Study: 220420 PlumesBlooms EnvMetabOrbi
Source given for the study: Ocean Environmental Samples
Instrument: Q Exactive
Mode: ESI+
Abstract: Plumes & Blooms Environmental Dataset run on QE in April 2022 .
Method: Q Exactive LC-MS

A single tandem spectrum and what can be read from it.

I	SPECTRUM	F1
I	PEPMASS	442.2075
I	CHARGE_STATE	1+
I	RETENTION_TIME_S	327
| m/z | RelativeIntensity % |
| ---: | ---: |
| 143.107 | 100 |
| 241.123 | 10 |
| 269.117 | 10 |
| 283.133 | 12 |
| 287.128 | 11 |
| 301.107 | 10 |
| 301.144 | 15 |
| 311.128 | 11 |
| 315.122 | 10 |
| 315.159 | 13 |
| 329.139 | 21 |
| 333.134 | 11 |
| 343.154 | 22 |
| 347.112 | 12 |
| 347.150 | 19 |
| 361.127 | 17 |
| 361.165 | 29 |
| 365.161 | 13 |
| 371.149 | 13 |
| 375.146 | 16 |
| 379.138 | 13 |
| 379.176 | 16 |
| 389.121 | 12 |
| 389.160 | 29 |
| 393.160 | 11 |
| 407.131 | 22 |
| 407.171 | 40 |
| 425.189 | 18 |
C21H32NO9+; most likely C21H28O9 as [M+NH4]+. No structure assigned.
Assigned peaks: 143.107 = C8H15O2+; 241.123 = C16H17O2+; 283.133 = C18H19O3+ loss of C3H13NO6; 301.144 = C18H21O4+ loss of C3H11NO5; 311.128 = C19H19O4+ loss of C2H13NO5; 315.122 = C18H19O5+ loss of C3H13NO4; 315.159 = C19H23O4+ loss of C2H9NO5; 329.139 = C19H21O5+ loss of C2H11NO4; 333.134 = C18H21O6+ loss of C3H11NO3; 343.154 = C20H23O5+ loss of CH9NO4; 347.112 = C18H19O7+ loss of C3H13NO2; 347.150 = C19H23O6+ loss of C2H9NO3; 361.165 = C20H25O6+ loss of CH7NO3; 365.161 = C19H25O7+ loss of C2H7NO2; 371.149 = C21H23O6+ loss of H9NO3; 379.176 = C20H27O7+ loss of CH5NO2; 389.160 = C21H25O7+ loss of 2 H2O + NH3; 407.171 = C21H27O8+ loss of H2O + NH3
